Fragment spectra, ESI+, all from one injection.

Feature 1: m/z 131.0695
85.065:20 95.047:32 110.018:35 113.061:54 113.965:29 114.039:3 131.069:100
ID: C6H11O3+; most likely C6H10O3 as [M+H]+. No structure assigned. Confidence 0.97. Retention 0.9 min.
Candidates for C6H10O3 [M+H]+, with the chance of each: 5-hydroxy-6-methyloxan-2-one, CC1OC(=O)CCC1O: 8% | Mevalolactone, CC1(O)CCOC(=O)C1: 7% | 5-(hydroxymethyl)-3-methyloxolan-2-one, CC1CC(CO)OC1=O: 6% | 4-Acetylbutyric acid, CC(=O)CCCC(=O)O: 4% | none of these: 75%
Peak assignments: m/z 131.069 C6H11O3+ precursor | m/z 113.061 C6H9O2+ (loss of H2O) | m/z 95.047 C6H7O+ (loss of 2 H2O) | m/z 85.065 C5H9O+ (loss of CH2O2)

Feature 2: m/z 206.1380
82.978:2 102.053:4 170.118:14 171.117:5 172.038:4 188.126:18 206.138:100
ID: Dexpanthenol, CC(C)(CO)C(O)C(=O)NCCCO; C9H19NO4, [M+H]+. No standard was run. Likely class: Fatty Acyls. Confidence 0.90. Retention 2.1 min.
Candidates for C9H19NO4 [M+H]+, with the chance of each: Dexpanthenol, CC(C)(CO)C(O)C(=O)NCCCO: 90% | none of these: 10%
Peak assignments: m/z 206.138 C9H20NO4+ precursor | m/z 188.126 C9H18NO3+ (loss of H2O) | m/z 170.118 C9H16NO2+ (loss of 2 H2O) | m/z 102.053 C4H8NO2+

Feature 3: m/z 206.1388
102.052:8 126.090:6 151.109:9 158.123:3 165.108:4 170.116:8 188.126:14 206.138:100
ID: C9H20NO4+; most likely C9H19NO4 as [M+H]+. No structure assigned. Confidence 0.96. Retention 3.4 min.
Candidates for C9H19NO4 [M+H]+, with the chance of each: Dexpanthenol, CC(C)(CO)C(O)C(=O)NCCCO: 29% | none of these: 71%
Peak assignments: m/z 206.138 C9H20NO4+ precursor | m/z 188.126 C9H18NO3+ (loss of H2O) | m/z 170.116 C9H16NO2+ (loss of 2 H2O) | m/z 126.090 C7H12NO+ (loss of C2H8O3)

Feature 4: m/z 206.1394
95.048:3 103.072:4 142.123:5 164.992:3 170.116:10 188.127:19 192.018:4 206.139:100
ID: Composition C9H20NO4+; not identified further. Confidence 0.92. Retention 4.6 min.
Candidates for C9H19NO4 [M+H]+, with the chance of each: Dexpanthenol, CC(C)(CO)C(O)C(=O)NCCCO: 7% | 2-(hydroxymethyl)-6-propylpiperidine-3,4,5-triol, CCCC1NC(CO)C(O)C(O)C1O: 5% | none of these: 88%
Peak assignments: m/z 206.139 C9H20NO4+ precursor | m/z 188.127 C9H18NO3+ (loss of H2O) | m/z 170.116 C9H16NO2+ (loss of 2 H2O) | m/z 142.123 C8H16NO+ (loss of CH2O2 + H2O) | m/z 95.048 C6H7O+

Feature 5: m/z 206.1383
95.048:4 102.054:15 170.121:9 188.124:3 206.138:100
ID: C9H20NO4+; most likely C9H19NO4 as [M+H]+. No structure assigned. Confidence 0.92. Retention 5.9 min.
Candidates for C9H19NO4 [M+H]+, with the chance of each: Dexpanthenol, CC(C)(CO)C(O)C(=O)NCCCO: 32% | none of these: 68%
Peak assignments: m/z 206.138 C9H20NO4+ precursor | m/z 102.054 C4H8NO2+ | m/z 95.048 C6H7O+

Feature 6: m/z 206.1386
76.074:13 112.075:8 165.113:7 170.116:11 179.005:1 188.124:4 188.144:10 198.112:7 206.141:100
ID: Composition C9H20NO4+; not identified further. Confidence 0.99. Retention 6.3 min.
Peak assignments: m/z 206.141 C9H20NO4+ precursor | m/z 170.116 C9H16NO2+ (loss of 2 H2O) | m/z 165.113 C7H17O4+ (loss of C2H3N) | m/z 112.075 C6H10NO+ (loss of C3H10O3) | m/z 76.074 C3H10NO+

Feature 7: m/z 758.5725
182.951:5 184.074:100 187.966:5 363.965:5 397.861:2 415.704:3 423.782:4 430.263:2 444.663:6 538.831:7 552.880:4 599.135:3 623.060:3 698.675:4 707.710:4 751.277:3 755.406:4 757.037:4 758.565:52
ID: Level 3: PC 34:2 | C42H80NO8P | [M+H]+. Only the total of carbons and double bonds is known. Retention 8.0 min.

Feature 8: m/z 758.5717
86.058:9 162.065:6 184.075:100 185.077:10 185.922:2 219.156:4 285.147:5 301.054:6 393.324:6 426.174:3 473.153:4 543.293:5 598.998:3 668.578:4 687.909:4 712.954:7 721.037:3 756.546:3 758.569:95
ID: Level 3: PC 34:2 | C42H80NO8P | [M+H]+. Retention 8.2 min.
Peak assignments: m/z 758.569 C42H81NO8P+ precursor | m/z 86.058 C4H8NO+

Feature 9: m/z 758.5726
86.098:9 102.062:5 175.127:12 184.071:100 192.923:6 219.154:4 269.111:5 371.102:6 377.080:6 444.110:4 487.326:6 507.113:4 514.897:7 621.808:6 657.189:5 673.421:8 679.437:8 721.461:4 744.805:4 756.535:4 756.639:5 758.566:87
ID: Fragments are those of a phosphatidylcholine. Mass fits PC 34:2, C42H80NO8P, as [M+H]+. Retention 8.6 min.

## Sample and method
Instrument: maXis
Sample metadata: run type: blank
Data set: skin swabs
